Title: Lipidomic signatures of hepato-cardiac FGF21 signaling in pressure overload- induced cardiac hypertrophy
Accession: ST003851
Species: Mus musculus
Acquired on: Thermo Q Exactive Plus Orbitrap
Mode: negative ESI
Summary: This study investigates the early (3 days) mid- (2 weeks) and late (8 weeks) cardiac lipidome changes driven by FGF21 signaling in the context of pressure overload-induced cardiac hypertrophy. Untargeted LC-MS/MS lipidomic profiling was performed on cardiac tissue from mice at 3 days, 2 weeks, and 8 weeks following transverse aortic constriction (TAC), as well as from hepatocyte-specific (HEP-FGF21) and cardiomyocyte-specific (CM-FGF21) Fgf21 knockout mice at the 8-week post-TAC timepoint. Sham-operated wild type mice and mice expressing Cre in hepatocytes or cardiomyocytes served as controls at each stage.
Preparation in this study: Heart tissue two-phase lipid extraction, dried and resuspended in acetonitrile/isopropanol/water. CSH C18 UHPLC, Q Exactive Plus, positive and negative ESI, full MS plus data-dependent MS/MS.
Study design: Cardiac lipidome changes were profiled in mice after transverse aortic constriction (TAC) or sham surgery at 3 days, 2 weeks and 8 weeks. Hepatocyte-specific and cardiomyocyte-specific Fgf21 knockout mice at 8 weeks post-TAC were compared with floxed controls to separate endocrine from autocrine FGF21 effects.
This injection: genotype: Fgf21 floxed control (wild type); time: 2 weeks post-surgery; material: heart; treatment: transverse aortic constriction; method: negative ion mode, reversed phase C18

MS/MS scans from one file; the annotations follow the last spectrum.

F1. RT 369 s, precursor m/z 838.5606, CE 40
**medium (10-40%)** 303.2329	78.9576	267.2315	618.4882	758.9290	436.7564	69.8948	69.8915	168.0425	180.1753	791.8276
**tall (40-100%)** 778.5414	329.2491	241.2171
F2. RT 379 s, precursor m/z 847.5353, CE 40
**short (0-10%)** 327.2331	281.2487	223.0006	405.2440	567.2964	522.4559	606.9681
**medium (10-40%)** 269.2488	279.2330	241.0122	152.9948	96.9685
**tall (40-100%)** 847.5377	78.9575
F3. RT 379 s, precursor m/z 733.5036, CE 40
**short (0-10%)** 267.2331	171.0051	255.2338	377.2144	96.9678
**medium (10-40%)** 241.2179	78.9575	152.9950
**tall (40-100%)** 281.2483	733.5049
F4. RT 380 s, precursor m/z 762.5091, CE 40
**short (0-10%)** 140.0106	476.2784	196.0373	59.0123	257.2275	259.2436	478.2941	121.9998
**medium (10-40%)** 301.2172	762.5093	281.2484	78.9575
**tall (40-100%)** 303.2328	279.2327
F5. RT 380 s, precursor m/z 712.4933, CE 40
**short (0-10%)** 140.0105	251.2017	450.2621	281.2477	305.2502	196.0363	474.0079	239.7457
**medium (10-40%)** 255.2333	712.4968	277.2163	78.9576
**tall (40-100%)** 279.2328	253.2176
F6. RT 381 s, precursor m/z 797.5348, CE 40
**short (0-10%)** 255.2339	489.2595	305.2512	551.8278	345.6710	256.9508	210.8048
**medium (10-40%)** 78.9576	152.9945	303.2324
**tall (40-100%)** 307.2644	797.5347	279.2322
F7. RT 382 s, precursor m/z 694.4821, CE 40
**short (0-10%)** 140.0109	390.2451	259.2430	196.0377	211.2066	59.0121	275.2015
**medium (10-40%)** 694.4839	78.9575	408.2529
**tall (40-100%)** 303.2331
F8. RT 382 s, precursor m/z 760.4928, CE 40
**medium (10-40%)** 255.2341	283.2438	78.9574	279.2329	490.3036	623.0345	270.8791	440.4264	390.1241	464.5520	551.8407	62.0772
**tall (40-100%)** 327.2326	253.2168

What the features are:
F1 (838.5606): Fragments are those of a phosphatidylcholine. Mass fits PC 15:0_22:5, C45H80NO8P, as [M+HCOO]-.
Peak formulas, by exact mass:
  329.2491 C22H33O2-
  303.2329 C20H31O2-
  241.2171 C15H29O2-
  180.1753 C12H22N-
  168.0425 C4H11NO4P-
F2 (847.5353): Fragments are those of a phosphatidylinositol. Mass fits PI 17:0_18:2, C44H81O13P, as [M-H]-.
Peak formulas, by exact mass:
  847.5377 C44H80O13P- precursor
  405.2440 C27H33O3-
  327.2331 C22H31O2-
  281.2487 C18H33O2-
  279.2330 C18H31O2-
  269.2488 C17H33O2-
  241.0122 C6H10O8P-
  223.0006 C6H8O7P-
  152.9948 C3H6O5P-
F3 (733.5036): Lipid: PG 15:0_18:1 (C39H75O10P, [M-H]-).
Peak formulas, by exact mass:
  733.5049 C39H74O10P- precursor
  281.2483 C18H33O2-
  267.2331 C17H31O2-
  241.2179 C15H29O2-
  152.9950 C3H6O5P-
F4 (762.5091): Lipid: PE 38:6 (C43H74NO8P, [M-H]-).
Peak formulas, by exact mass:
  762.5093 C43H73NO8P- precursor
  478.2941 C23H45NO7P-
  476.2784 C23H43NO7P-
  303.2328 C20H31O2-
  301.2172 C20H29O2-
  281.2484 C18H33O2-
  279.2327 C18H31O2-
  259.2436 C19H31-
  257.2275 C19H29-
  196.0373 C5H11NO5P-
F5 (712.4933): [M-H]- of PE 34:3, C39H72NO8P (rule-based lipid annotation).
Peak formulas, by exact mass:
  712.4968 C39H71NO8P- precursor
  450.2621 C21H41NO7P-
  281.2477 C18H33O2-
  279.2328 C18H31O2-
  277.2163 C18H29O2-
  255.2333 C16H31O2-
  253.2176 C16H29O2-
  251.2017 C16H27O2-
F6 (797.5348): phosphatidylglycerol (or its isomer BMP); PG 18:2_20:2; C44H79O10P; [M-H]-.
Peak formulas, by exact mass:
  797.5347 C44H78O10P- precursor
  307.2644 C20H35O2-
  303.2324 C20H31O2-
  279.2322 C18H31O2-
F7 (694.4821): Likely formula C39H70NO7P ([M-H]-, ion C39H69NO7P-). Likely class: Glycerophospholipids.
Peak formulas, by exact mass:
  694.4839 C39H69NO7P- precursor
  303.2331 C20H31O2-
  259.2430 C19H31-
  140.0109 C2H7NO4P-
F8 (760.4928): Likely formula C43H72NO8P ([M-H]-, ion C43H71NO8P-). Likely class: Glycerophospholipids.
Peak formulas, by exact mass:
  440.4264 C31H54N-
  390.1241 C20H23O6P-•
  327.2326 C22H31O2-
  283.2438 C21H31-
  279.2329 C18H31O2-
  253.2168 C16H29O2-
